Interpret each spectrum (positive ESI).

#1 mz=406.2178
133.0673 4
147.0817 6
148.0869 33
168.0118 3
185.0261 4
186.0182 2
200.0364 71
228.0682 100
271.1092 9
Unknown. It comes off at 3.7 min.

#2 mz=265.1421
95.0872 3
123.0805 17 C8H11O+
151.0753 100 C9H11O2+
152.0766 12
188.0768 2
203.1078 2
Gamma-CEHC, C15H20O4, [M+H]+, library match (level 2). SMILES Cc1c(O)cc2c(c1C)OC(C)(CCC(=O)O)CC2 Isomers are not excluded. (Benzopyrans). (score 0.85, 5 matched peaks). It comes off at 3.7 min.

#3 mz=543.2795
141.0190 35
149.1291 5
159.0296 11
161.0973 7
175.1131 8
185.0927 6
187.1078 10
189.1248 5
253.1923 29 C19H25+
254.1979 14
265.1926 6 C20H25+
271.2044 89 C19H27O+
272.2056 20
277.1928 6 C21H25+
283.2073 15
295.2048 22 C21H27O+
296.2129 7
313.2133 44 C21H29O2+
314.2200 9
331.2230 100 C21H31O3+
332.2300 26
349.2315 7
Likely formula C27H42O11 ([M+H]+, ion C27H43O11+). Class: Steroids and steroid derivatives. Confidence 0.90. It comes off at 4.0 min.
Ranked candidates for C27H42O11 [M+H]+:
CC12CCC(OC3OC(C(=O)O)C(O)C(O)C3O)CC1CCC1C2C(=O)CC2(C)C1CCC2(O)C(O)CO 0.16
Cortolone-3-glucuronide, CC12CC(OC3OC(C(=O)O)C(O)C(O)C3O)CCC1CCC1C2C(=O)CC2(C)C1CCC2(O)C(O)CO 0.07
CC12CCC(O)CC1CCC1C2C(O)CC2(C)C1CCC2(O)C(=O)COC1OC(C(=O)O)C(O)C(O)C1O 0.04
not listed 0.73

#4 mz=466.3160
158.0811 21 C7H12NO3+ (piece *C(C)CCC(=O)NCC(=O)O)
159.1160 13 C12H15+
171.1165 13 C13H15+
185.1309 12 C14H17+
199.1479 29 C15H19+
201.1653 10
209.1317 44 C16H17+
211.1469 17 C16H19+
213.1636 32 C16H21+
223.1469 12 C17H19+
225.1638 12 C17H21+
227.1420 45 C16H19O+
227.1778 17 C17H23+
229.1570 11 C16H21O+
241.1958 13 C18H25+
295.2433 11
319.2417 47 C24H31+
320.2460 15
337.2516 85 C24H33O+
338.2559 22
412.2840 100 C26H38NO3+
413.2873 26
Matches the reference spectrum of glycocholic acid. Formula C26H43NO6, ion [M+H]+, structure CC(CCC(=O)NCC(=O)O)C1CCC2C3C(O)CC4CC(O)CCC4(C)C3CC(O)C12C. Belongs to Steroids and steroid derivatives. It comes off at 4.8 min.

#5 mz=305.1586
87.0063 3
111.0079 38 C5H3O3+
115.0031 6 C4H3O4+
129.0174 74 C5H5O4+
139.0014 100
140.0039 7
157.0120 20 C6H5O5+
Likely formula C14H24O7 ([M+H]+, ion C14H25O7+). Class: Carboxylic acids and derivatives. Confidence 0.99. It comes off at 5.0 min.
Ranked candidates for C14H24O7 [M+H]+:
CCCCOC(=O)CC(O)(CC(=O)OCC)C(=O)OCC 0.06
5-butoxy-3-butoxycarbonyl-3-hydroxy-5-oxopentanoic acid, CCCCOC(=O)CC(O)(CC(=O)O)C(=O)OCCCC 0.05
1,3-Dibutyl citrate, CCCCOC(=O)CC(O)(CC(=O)OCCCC)C(=O)O 0.05
not listed 0.84

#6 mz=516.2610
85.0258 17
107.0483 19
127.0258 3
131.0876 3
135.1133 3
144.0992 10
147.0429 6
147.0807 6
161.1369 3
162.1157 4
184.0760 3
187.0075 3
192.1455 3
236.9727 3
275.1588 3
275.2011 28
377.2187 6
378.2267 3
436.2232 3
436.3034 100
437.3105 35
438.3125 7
No annotation. It comes off at 5.1 min.

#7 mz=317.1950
95.0497 23 C6H7O+
96.0536 3
97.0640 12 C6H9O+
113.0599 24 C6H9O2+
114.0619 5
123.0440 5 C7H7O2+
141.0153 3
141.0542 100 C7H9O3+
142.0573 11
151.0362 3
169.0489 71 C8H9O4+
170.0517 5
Likely formula C16H28O6 ([M+H]+, ion C16H29O6+). Confidence 0.98. It comes off at 5.8 min.

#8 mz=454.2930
91.0583 4
103.0726 3
104.1069 3
109.1021 6
137.1336 5
239.2372 12 C16H31O+
257.2560 4
258.2541 5
282.2780 8 C18H36NO+
291.1049 5
313.2724 100 C19H37O3+
314.2792 24
Fragments are those of a lysophosphatidylethanolamine. Mass fits LPE 16:0, C21H44NO7P, as [M+H]+. The spectrum gives chain length, not branching or attachment site. It comes off at 6.3 min.

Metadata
Organism: Homo sapiens
MS platform: maXis
Run details: material: plasma
Data set: S aureus infection biomarkers
Repository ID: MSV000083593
